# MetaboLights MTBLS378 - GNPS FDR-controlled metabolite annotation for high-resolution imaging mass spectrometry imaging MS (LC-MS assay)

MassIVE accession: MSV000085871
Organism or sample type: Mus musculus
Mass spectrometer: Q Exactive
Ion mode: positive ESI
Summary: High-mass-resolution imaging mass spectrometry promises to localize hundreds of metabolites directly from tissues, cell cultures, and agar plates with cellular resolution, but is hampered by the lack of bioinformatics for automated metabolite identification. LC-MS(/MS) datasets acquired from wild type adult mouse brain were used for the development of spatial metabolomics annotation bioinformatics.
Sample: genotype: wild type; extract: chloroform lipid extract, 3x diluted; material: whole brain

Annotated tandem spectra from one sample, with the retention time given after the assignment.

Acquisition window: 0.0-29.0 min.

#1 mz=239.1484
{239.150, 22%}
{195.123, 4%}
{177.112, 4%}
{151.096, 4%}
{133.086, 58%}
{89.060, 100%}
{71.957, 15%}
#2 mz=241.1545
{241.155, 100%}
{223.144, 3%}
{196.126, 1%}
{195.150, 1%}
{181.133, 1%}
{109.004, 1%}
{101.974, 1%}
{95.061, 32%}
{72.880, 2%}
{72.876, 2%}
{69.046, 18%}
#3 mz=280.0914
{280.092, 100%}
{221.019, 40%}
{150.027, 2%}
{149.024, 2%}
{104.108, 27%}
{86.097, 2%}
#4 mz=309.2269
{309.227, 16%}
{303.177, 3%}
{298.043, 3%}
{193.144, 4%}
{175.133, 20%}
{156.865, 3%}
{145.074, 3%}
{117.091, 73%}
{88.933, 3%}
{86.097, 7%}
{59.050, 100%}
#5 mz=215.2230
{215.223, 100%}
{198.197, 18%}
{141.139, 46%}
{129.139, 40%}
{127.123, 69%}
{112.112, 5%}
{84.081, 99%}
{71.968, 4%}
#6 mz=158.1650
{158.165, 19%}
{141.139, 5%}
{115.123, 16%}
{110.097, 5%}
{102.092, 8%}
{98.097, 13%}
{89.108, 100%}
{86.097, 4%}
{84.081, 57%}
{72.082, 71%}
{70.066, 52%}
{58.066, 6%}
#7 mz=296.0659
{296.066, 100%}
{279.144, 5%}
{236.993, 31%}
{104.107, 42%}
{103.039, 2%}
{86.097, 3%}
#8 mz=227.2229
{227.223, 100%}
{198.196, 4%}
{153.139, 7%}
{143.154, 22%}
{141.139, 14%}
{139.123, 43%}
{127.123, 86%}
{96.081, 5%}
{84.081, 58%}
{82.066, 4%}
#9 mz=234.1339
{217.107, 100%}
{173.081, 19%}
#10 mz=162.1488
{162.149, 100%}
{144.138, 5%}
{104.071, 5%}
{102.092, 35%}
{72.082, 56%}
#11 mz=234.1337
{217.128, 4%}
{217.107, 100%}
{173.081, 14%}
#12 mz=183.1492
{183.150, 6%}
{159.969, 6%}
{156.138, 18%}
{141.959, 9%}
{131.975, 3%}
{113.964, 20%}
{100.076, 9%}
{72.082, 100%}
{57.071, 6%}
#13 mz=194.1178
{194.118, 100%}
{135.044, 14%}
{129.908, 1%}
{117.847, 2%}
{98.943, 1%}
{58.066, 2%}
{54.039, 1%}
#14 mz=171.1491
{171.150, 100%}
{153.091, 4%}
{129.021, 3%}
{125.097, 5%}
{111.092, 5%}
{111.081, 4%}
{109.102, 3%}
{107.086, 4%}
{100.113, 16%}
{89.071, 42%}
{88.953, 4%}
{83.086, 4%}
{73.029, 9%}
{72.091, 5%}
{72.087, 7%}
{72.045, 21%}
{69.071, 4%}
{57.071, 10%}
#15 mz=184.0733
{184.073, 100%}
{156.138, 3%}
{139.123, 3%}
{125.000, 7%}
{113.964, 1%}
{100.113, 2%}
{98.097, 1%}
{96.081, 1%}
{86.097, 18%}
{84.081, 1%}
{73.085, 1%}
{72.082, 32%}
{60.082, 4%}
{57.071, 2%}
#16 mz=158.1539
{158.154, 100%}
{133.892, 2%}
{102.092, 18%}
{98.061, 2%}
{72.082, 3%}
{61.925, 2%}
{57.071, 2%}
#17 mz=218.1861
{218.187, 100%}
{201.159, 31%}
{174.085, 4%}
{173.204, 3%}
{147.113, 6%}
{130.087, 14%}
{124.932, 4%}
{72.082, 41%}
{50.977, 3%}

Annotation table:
1 (239.1484): The ion is C10H23O6+. Class: Organooxygen compounds. Possibly formed in the source. RT = 1.1 min.
Peaks: 89.060 = C4H9O2+; 133.086 = C6H13O3+; 177.112 = C8H17O4+ (C2H6O2 lost); 239.150 = C10H23O6+ (precursor)
2 (241.1545): C12H21N2O3+ fits the precursor and fragments; [M+H]+ of C12H20N2O3. Structure not assigned. RT = 1.4 min.
Peaks: 69.046 = C3H5N2+; 95.061 = C5H7N2+; 181.133 = C10H17N2O+ (C2H4O2 lost); 223.144 = C12H19N2O2+ (H2O lost); 241.155 = C12H21N2O3+ (precursor)
3 (280.0914): C8H20NO6P, seen as [M+Na]+; assigned to Glycero-3-phosphocholine, C[N+](C)(C)CCOP(=O)([O-])OCC(O)CO. RT = 1.1 min.
Structure candidates for C8H20NO6P [M+Na]+, most likely first: Glycero-3-phosphocholine, C[N+](C)(C)CCOP(=O)([O-])OCC(O)CO: 98%; not listed: 2%
Peaks: 86.097 = C5H12N+; 104.108 = C5H14NO+ choline; 221.019 = C5H11NaO6P+ (C3H9N lost); 280.092 = C8H20NNaO6P+ (precursor)
4 (309.2269): Likely formula C15H32O6 ([M+H]+, ion C15H33O6+). Class: Organooxygen compounds. RT = 1.4 min.
Structure candidates for C15H32O6 [M+H]+, most likely first: PPG (5), CC(O)COC(C)COC(C)COC(C)COC(C)CO: 28%; CC(O)COCC(C)OC(C)COCC(C)OC(C)CO: 8%; CC(O)COC(C)COCC(C)OCC(C)OCC(C)O: 4%; OCCCOCCCOCCCOCCCOCCCO: 3%; not listed: 57%
Peaks: 59.050 = C3H7O+; 117.091 = C6H13O2+; 175.133 = C9H19O3+; 309.227 = C15H33O6+ (precursor)
5 (215.2230): Likely formula C11H26N4 ([M+H]+, ion C11H27N4+). RT = 1.3 min.
Structure candidates for C11H26N4 [M+H]+, most likely first: C=NCCCNCCCCNCCCN: 23%; 1,4,8,12-tetrazacyclopentadecane, C1CNCCCNCCNCCCNC1: 6%; 1,4,7,11-tetrazacyclopentadecane, C1CCNCCNCCNCCCNC1: 4%; not listed: 67%
Peaks: 84.081 = C5H10N+; 112.112 = C7H14N+; 127.123 = C7H15N2+ (C4H12N2 lost); 129.139 = C7H17N2+ (C4H10N2 lost); 141.139 = C8H17N2+ (C3H10N2 lost); 198.197 = C11H24N3+ (NH3 lost); 215.223 = C11H27N4+ (precursor)
6 (158.1650): Likely formula C8H19N3 ([M+H]+, ion C8H20N3+). Class: Organonitrogen compounds. RT = 1.2 min.
Structure candidates for C8H19N3 [M+H]+, most likely first: NCC=CCNCCCCN (in silico): 15%; CNCCCNCC=CCN (in silico): 3%; not listed: 82%
Peaks: 58.066 = C3H8N+; 70.066 = C4H8N+ (C4H12N2 lost); 72.082 = C4H10N+ (C4H10N2 lost); 84.081 = C5H10N+ (C3H10N2 lost); 89.108 = C4H13N2+ (C4H7N lost); 98.097 = C6H12N+ (C2H8N2 lost); 115.123 = C6H15N2+ (C2H5N lost); 141.139 = C8H17N2+ (NH3 lost); 158.165 = C8H20N3+ (precursor)
7 (296.0659): C8H20NO6P, seen as [M+K]+; assigned to Glycero-3-phosphocholine, C[N+](C)(C)CCOP(=O)([O-])OCC(O)CO. RT = 1.3 min.
Structure candidates for C8H20NO6P [M+K]+, most likely first: Glycero-3-phosphocholine, C[N+](C)(C)CCOP(=O)([O-])OCC(O)CO: 94%; not listed: 6%
Peaks: 86.097 = C5H12N+; 103.039 = C4H7O3+; 104.107 = C5H14NO+ choline; 236.993 = C5H11KO6P+ (C3H9N lost); 296.066 = C8H20KNO6P+ (precursor)
8 (227.2229): Likely formula C12H26N4 ([M+H]+, ion C12H27N4+). RT = 1.3 min.
Structure candidates for C12H26N4 [M+H]+, most likely first: 1,5,9,13-tetrazacyclohexadec-13-ene, C1=NCCCNCCCNCCCNCC1: 28%; 2-[4-(1,3-diazinan-2-yl)butyl]-1,3-diazinane, C1CNC(CCCCC2NCCCN2)NC1: 6%; 1,4,8,11-tetrazabicyclo[6.6.2]hexadecane, C1CNCCN2CCCNCCN(C1)CC2: 5%; 1-[4-(1,3-diazinan-2-yl)butyl]-1,3-diazinane, C1CNC(CCCCN2CCCNC2)NC1: 3%; not listed: 58%
Peaks: 82.066 = C5H8N+; 84.081 = C5H10N+; 96.081 = C6H10N+; 127.123 = C7H15N2+; 139.123 = C8H15N2+ (C4H12N2 lost); 141.139 = C8H17N2+ (C4H10N2 lost); 143.154 = C8H19N2+ (C4H8N2 lost); 153.139 = C9H17N2+ (C3H10N2 lost); 198.196 = C11H24N3+ (CH3N lost); 227.223 = C12H27N4+ (precursor)
9 (234.1339): The ion is C10H20NO5+. RT = 0.0 min.
Peaks: 173.081 = C8H13O4+ (C2H7NO lost); 217.107 = C10H17O5+ (NH3 lost)
10 (162.1488): Likely formula C8H19NO2 ([M+H]+, ion C8H20NO2+). RT = 1.2 min.
Structure candidates for C8H19NO2 [M+H]+, most likely first: 4-[ethyl(2-hydroxyethyl)amino]butan-1-ol, CCN(CCO)CCCCO (in silico): 12%; not listed: 88%
Peaks: 72.082 = C4H10N+ (C4H10O2 lost); 102.092 = C5H12NO+ (C3H8O lost); 104.071 = C4H10NO2+ (C4H10 lost); 144.138 = C8H18NO+ (H2O lost); 162.149 = C8H20NO2+ (precursor)
11 (234.1337): [M+NH4]+ of C10H16O5: Lactone G (AA-DEG), O=C1CCCCC(=O)OCCOCCO1, or an isomer much like it. RT = 0.4 min.
Structure candidates for C10H16O5 [M+NH4]+, most likely first: Lactone G (AA-DEG), O=C1CCCCC(=O)OCCOCCO1: 46%; not listed: 54%
Peaks: 173.081 = C8H13O4+ (C2H7NO lost); 217.107 = C10H17O5+ (NH3 lost)
12 (183.1492): The ion is C10H19N2O+. RT = 1.4 min.
Peaks: 57.071 = C4H9+; 72.082 = C4H10N+; 100.076 = C5H10NO+ (C5H9N lost); 156.138 = C9H18NO+ (HCN lost); 183.150 = C10H19N2O+ (precursor)
13 (194.1178): Likely formula C11H15NO2 ([M+H]+, ion C11H16NO2+). RT = 0.9 min.
Structure candidates for C11H15NO2 [M+H]+, most likely first: 1,3-Benzodioxolylbutanamine, CCC(N)Cc1ccc2c(c1)OCO2: 10%; CNC(C)Cc1cccc(C(=O)O)c1 (in silico): 3%; not listed: 87%
Peaks: 58.066 = C3H8N+; 135.044 = C8H7O2+ (C3H9N lost); 194.118 = C11H16NO2+ (precursor)
14 (171.1491): Likely formula C9H18N2O ([M+H]+, ion C9H19N2O+). RT = 1.4 min.
Peaks: 57.071 = C4H9+; 69.071 = C5H9+; 72.045 = C3H6NO+ (C6H13N lost); 83.086 = C6H11+ (C3H8N2O lost); 89.071 = C3H9N2O+ (C6H10 lost); 100.113 = C6H14N+ (C3H5NO lost); 107.086 = C8H11+ (CH8N2O lost); 109.102 = C8H13+ (CH6N2O lost); 111.081 = C7H11O+ (C2H8N2 lost); 111.092 = C6H11N2+ (C3H8O lost); 125.097 = C8H13O+ (CH6N2 lost); 171.150 = C9H19N2O+ (precursor)
15 (184.0733): The ion is C5H15NO4P+. RT = 1.4 min.
Structure candidates for C5H14NO4P [M]+, most likely first: Phosphocholine, C[N+](C)(C)CCOP(=O)([O-])O: 27%; not listed: 73%
Peaks: 57.071 = C4H9+; 60.082 = C3H10N+; 72.082 = C4H10N+; 86.097 = C5H12N+ (H3PO4 lost); 125.000 = C2H6O4P+ (C3H9N lost); 184.073 = C5H15NO4P+ (precursor)
16 (158.1539): Likely formula C9H19NO ([M+H]+, ion C9H20NO+). RT = 0.0 min.
Structure candidates for C9H19NO [M+H]+, most likely first: N,N-dibutylformamide, CCCCN(C=O)CCCC: 14%; 3-methyl-N-(2-methylpropyl)butanamide, CC(C)CNC(=O)CC(C)C: 4%; not listed: 82%
Peaks: 57.071 = C4H9+; 72.082 = C4H10N+ (C5H10O lost); 102.092 = C5H12NO+ (C4H8 lost); 158.154 = C9H20NO+ (precursor)
17 (218.1861): Likely formula C10H23N3O2 ([M+H]+, ion C10H24N3O2+). RT = 1.2 min.
Structure candidates for C10H23N3O2 [M+H]+, most likely first: 3-hydroxypropionyl spermidine, NCCCNCCCCNC(=O)CCO: 7%; N-[4-(3-aminopropylamino)butyl]-2-hydroxypropanamide, CC(O)C(=O)NCCCCNCCCN (in silico): 3%; not listed: 90%
Peaks: 72.082 = C4H10N+; 130.087 = C6H12NO2+ (C4H12N2 lost); 147.113 = C6H15N2O2+ (C4H9N lost); 201.159 = C10H21N2O2+ (NH3 lost); 218.187 = C10H24N3O2+ (precursor)
